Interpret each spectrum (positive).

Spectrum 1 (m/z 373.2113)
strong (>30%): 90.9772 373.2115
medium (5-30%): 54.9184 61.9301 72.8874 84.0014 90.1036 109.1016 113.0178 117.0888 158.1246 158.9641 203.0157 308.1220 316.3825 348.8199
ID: No confident match or formula. Eluted at 392 s.

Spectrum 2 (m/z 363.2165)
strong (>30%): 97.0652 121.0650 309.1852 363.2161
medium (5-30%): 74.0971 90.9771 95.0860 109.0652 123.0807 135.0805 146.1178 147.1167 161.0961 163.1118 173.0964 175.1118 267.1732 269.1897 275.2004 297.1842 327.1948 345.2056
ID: Main product ions: 309.1852 C21H25O2+, 121.0650 C8H9O+, 97.0652 C6H9O+. Hydrocortisone, CC12CCC(=O)C=C1CCC1C2C(O)CC2(C)C1CCC2(O)C(=O)CO or a close isomer (C21H30O5, [M+H]+). Eluted at 207 s.
Structure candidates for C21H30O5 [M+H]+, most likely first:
- Hydrocortisone, CC12CCC(=O)C=C1CCC1C2C(O)CC2(C)C1CCC2(O)C(=O)CO (0.48)
- CC12CCC(=O)C=C1CCC1(O)C2CCC2(C)C1CCC2(O)C(=O)CO (0.09)
- 18-hydroxycorticosterone, CC12CCC(=O)C=C1CCC1C2C(O)CC2(CO)C(C(=O)CO)CCC12 (0.07)
- CC12CCC(=O)C=C1CCC1(O)C2C(O)CC2(C)C(C(=O)CO)CCC21 (0.06)
- CC12CCC(=O)C=C1CCC1C2CCC2(C)C(O)(C(=O)CO)CCC12O (0.05)
- none of these (0.25)

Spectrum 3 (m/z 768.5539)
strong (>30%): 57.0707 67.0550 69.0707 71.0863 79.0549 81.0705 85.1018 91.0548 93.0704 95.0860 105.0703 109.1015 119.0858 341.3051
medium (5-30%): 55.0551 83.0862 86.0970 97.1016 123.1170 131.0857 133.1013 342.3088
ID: The ion is C43H79NO8P+. Likely class: Glycerophospholipids. Eluted at 495 s.

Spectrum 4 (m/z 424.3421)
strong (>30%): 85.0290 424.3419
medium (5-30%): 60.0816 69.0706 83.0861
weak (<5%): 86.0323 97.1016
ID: The ion is C25H46NO4+. Likely class: Fatty Acyls. Eluted at 316 s.

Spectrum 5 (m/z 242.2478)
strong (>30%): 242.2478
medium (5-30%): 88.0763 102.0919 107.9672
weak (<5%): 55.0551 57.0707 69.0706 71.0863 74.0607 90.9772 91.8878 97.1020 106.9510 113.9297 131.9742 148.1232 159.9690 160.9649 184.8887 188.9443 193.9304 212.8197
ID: Ion C15H32NO+, likely [M+H]+ of C15H31NO; structure open. Eluted at 364 s.
Structure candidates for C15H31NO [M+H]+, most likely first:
- Pentadecanamide, CCCCCCCCCCCCCCC(N)=O (0.34)
- none of these (0.66)

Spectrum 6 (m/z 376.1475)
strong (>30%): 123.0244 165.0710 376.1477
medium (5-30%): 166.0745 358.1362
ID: The ion is C21H24ClFNO2+. Likely class: Organooxygen compounds. Eluted at 215 s.

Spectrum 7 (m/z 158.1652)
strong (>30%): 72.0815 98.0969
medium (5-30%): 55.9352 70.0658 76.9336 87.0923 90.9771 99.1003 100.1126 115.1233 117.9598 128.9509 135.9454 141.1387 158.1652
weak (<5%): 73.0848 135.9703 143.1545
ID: Ion C8H20N3+, likely [M+H]+ of C8H19N3; structure open. Eluted at 497 s.
Structure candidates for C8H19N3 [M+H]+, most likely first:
- 1,4,7-Triazacycloundecane, C1CCNCCNCCNC1 (0.50)
- 1,4,8-triazacycloundecane, C1CNCCCNCCNC1 (0.05)
- none of these (0.45)

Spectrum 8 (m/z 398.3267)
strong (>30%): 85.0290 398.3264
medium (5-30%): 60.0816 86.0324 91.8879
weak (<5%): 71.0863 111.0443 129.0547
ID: The ion is C23H44NO4+. Likely class: Fatty Acyls. Eluted at 308 s.

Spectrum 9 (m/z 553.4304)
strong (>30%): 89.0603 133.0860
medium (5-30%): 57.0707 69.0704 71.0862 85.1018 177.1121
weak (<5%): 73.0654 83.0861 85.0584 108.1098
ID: Assigned ions: 133.0860 C6H13O3+, 89.0603 C4H9O2+, 71.0862 C5H11+, 57.0707 C4H9+. The ion is C29H61O9+. Likely class: Organooxygen compounds. Eluted at 360 s.

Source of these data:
Species: Homo sapiens
Instrument: Q Exactive
Study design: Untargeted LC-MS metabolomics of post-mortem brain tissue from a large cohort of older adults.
Material: brain tissue
Dataset: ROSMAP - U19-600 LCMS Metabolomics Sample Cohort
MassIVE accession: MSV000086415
